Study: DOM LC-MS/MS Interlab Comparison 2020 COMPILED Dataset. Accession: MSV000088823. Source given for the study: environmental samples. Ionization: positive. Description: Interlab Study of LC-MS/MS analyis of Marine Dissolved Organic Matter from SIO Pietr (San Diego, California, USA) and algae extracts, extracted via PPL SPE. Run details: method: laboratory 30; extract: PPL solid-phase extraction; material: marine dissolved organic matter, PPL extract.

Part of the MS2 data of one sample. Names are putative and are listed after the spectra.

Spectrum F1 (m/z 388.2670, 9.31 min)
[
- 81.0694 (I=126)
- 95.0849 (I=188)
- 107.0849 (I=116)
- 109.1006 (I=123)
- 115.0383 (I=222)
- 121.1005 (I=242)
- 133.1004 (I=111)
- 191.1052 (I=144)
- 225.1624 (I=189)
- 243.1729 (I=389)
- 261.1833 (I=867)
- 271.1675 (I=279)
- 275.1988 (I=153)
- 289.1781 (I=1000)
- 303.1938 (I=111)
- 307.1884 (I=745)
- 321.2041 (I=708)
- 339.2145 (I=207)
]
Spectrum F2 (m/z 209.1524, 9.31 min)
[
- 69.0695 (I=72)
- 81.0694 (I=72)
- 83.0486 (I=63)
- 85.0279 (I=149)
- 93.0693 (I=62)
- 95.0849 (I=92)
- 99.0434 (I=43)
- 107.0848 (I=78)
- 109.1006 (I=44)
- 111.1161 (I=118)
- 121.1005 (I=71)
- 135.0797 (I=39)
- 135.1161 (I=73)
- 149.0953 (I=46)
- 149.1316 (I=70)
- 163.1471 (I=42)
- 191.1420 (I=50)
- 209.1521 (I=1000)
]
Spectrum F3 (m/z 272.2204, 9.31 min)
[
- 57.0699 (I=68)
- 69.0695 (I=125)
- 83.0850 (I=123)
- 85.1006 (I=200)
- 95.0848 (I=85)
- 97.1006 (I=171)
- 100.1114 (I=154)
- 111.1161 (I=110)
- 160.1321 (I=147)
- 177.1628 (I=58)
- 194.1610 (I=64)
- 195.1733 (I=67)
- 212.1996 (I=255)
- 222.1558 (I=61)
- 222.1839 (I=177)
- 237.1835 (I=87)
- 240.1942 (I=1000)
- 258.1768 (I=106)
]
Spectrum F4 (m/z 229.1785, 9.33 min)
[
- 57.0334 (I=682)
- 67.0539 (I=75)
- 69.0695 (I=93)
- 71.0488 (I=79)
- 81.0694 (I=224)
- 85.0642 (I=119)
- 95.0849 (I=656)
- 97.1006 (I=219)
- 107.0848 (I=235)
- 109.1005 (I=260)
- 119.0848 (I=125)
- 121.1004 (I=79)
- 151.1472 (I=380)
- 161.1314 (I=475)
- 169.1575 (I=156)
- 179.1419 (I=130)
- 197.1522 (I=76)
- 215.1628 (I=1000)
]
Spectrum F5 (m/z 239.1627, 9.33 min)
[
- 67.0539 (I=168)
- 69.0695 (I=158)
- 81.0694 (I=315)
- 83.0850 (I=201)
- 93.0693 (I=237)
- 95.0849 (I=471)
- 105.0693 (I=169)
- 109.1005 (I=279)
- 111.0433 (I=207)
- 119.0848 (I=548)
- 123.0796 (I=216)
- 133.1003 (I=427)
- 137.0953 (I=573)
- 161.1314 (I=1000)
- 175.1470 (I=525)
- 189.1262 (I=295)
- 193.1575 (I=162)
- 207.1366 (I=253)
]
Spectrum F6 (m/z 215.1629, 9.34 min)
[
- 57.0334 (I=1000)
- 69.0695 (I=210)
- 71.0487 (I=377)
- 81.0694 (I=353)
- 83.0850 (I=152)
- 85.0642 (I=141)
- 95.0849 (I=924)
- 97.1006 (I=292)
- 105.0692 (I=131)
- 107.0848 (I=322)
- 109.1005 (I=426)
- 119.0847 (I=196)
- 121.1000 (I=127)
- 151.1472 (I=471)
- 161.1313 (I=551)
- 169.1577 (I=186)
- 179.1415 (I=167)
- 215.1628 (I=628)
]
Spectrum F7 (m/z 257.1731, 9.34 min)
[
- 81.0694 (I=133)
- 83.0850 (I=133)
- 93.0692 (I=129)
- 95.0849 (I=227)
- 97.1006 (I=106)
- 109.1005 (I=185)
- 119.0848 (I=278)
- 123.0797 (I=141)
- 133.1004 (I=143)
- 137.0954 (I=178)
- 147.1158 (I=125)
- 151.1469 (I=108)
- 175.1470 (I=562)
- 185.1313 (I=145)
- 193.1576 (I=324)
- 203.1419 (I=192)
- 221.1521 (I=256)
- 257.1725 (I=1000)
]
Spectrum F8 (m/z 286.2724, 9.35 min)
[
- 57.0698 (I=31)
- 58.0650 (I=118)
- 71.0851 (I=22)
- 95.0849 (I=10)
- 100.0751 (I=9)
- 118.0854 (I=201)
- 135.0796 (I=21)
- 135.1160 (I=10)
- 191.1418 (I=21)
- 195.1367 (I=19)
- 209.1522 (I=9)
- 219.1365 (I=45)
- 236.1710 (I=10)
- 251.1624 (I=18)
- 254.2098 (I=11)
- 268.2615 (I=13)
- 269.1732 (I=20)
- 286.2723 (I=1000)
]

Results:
F1 (388.2670): C20H38NO6+; most likely C20H34O6 as [M+NH4]+. No structure assigned.
Peak formulas, by exact mass: 81.0694 C6H9+ | 95.0849 C7H11+ | 107.0849 C8H11+ | 109.1006 C8H13+ | 115.0383 C5H7O3+ | 121.1005 C9H13+ | 133.1004 C10H13+ | 191.1052 C12H15O2+ | 225.1624 C17H21+ | 243.1729 C17H23O+ | 261.1833 C17H25O2+ | 271.1675 C18H23O2+ | 275.1988 C18H27O2+ | 289.1781 C18H25O3+ (C2H13NO3 lost) | 303.1938 C19H27O3+ (CH11NO3 lost) | 307.1884 C18H27O4+ (C2H11NO2 lost) | 321.2041 C19H29O4+ (CH9NO2 lost) | 339.2145 C19H31O5+ (CH7NO lost)
F2 (209.1524): Composition C13H21O2+; not identified further.
Peak formulas, by exact mass: 69.0695 C5H9+ | 81.0694 C6H9+ | 83.0486 C5H7O+ | 85.0279 C4H5O2+ | 93.0693 C7H9+ | 95.0849 C7H11+ | 99.0434 C5H7O2+ | 107.0848 C8H11+ | 109.1006 C8H13+ | 111.1161 C8H15+ (C5H6O2 lost) | 121.1005 C9H13+ (C4H8O2 lost) | 135.0797 C9H11O+ (C4H10O lost) | 135.1161 C10H15+ (C3H6O2 lost) | 149.0953 C10H13O+ (C3H8O lost) | 149.1316 C11H17+ (C2H4O2 lost) | 163.1471 C12H19+ (CH2O2 lost) | 191.1420 C13H19O+ (H2O lost) | 209.1521 C13H21O2+ (precursor)
F3 (272.2204): Composition C15H30NO3+; not identified further.
Peak formulas, by exact mass: 57.0699 C4H9+ | 69.0695 C5H9+ | 83.0850 C6H11+ | 85.1006 C6H13+ | 95.0848 C7H11+ | 97.1006 C7H13+ | 100.1114 C6H14N+ | 111.1161 C8H15+ | 160.1321 C8H18NO2+ | 177.1628 C13H21+ (C2H9NO3 lost) | 195.1733 C13H23O+ (C2H7NO2 lost) | 212.1996 C13H26NO+ (C2H4O2 lost) | 222.1839 C14H24NO+ (CH6O2 lost) | 237.1835 C15H25O2+ (H2O + NH3 lost) | 240.1942 C14H26NO2+ (CH4O lost)
F4 (229.1785): Composition C13H25O3+; not identified further. Likely class: Fatty Acyls.
Peak formulas, by exact mass: 57.0334 C3H5O+ | 67.0539 C5H7+ | 69.0695 C5H9+ | 71.0488 C4H7O+ | 81.0694 C6H9+ | 85.0642 C5H9O+ | 95.0849 C7H11+ | 97.1006 C7H13+ | 107.0848 C8H11+ | 109.1005 C8H13+ | 119.0848 C9H11+ | 121.1004 C9H13+ | 151.1472 C11H19+ (C2H6O3 lost) | 161.1314 C12H17+ (CH8O3 lost) | 169.1575 C11H21O+ (C2H4O2 lost) | 179.1419 C12H19O+ (CH6O2 lost) | 197.1522 C12H21O2+ (CH4O lost) | 215.1628 C12H23O3+ (CH2 lost)
F5 (239.1627): Composition C14H23O3+; not identified further.
Peak formulas, by exact mass: 67.0539 C5H7+ | 69.0695 C5H9+ | 81.0694 C6H9+ | 83.0850 C6H11+ | 93.0693 C7H9+ | 95.0849 C7H11+ | 105.0693 C8H9+ | 109.1005 C8H13+ | 111.0433 C6H7O2+ | 119.0848 C9H11+ | 123.0796 C8H11O+ | 133.1003 C10H13+ | 137.0953 C9H13O+ | 161.1314 C12H17+ (C2H6O3 lost) | 175.1470 C13H19+ (CH2O2 + H2O lost) | 189.1262 C13H17O+ (CH6O2 lost) | 193.1575 C13H21O+ (CH2O2 lost) | 207.1366 C13H19O2+ (CH4O lost)
F6 (215.1629): Composition C12H23O3+; not identified further.
Peak formulas, by exact mass: 57.0334 C3H5O+ | 69.0695 C5H9+ | 71.0487 C4H7O+ | 81.0694 C6H9+ | 83.0850 C6H11+ | 85.0642 C5H9O+ | 95.0849 C7H11+ | 97.1006 C7H13+ | 105.0692 C8H9+ | 107.0848 C8H11+ | 109.1005 C8H13+ | 119.0847 C9H11+ (C3H12O3 lost) | 121.1000 C9H13+ (C3H10O3 lost) | 151.1472 C11H19+ (CH2O2 + H2O lost) | 161.1313 C12H17+ (3 H2O lost) | 169.1577 C11H21O+ (CH2O2 lost) | 179.1415 C12H19O+ (2 H2O lost) | 215.1628 C12H23O3+ (precursor)
F7 (257.1731): Composition C14H25O4+; not identified further. Likely class: Fatty Acyls.
Peak formulas, by exact mass: 81.0694 C6H9+ | 83.0850 C6H11+ | 93.0692 C7H9+ | 95.0849 C7H11+ | 97.1006 C7H13+ | 109.1005 C8H13+ | 119.0848 C9H11+ | 123.0797 C8H11O+ | 133.1004 C10H13+ | 137.0954 C9H13O+ | 147.1158 C11H15+ | 151.1469 C11H19+ | 175.1470 C13H19+ (CH6O4 lost) | 185.1313 C14H17+ (H8O4 lost) | 193.1576 C13H21O+ (CH2O2 + H2O lost) | 203.1419 C14H19O+ (3 H2O lost) | 221.1521 C14H21O2+ (2 H2O lost) | 257.1725 C14H25O4+ (precursor)
F8 (286.2724): Composition C17H36NO2+; not identified further.
Possible structures for C17H36NO2 [M]+ (probability): 0.36 2-carboxyethyl-dodecyl-dimethylazanium, CCCCCCCCCCCC[N+](C)(C)CCC(=O)O | 0.64 not listed
Peak formulas, by exact mass: 57.0698 C4H9+ | 58.0650 C3H8N+ | 71.0851 C5H11+ | 95.0849 C7H11+ | 100.0751 C5H10NO+ | 118.0854 C5H12NO2+ | 135.1160 C10H15+ | 268.2615 C17H34NO+ (H2O lost) | 286.2723 C17H36NO2+ (precursor)
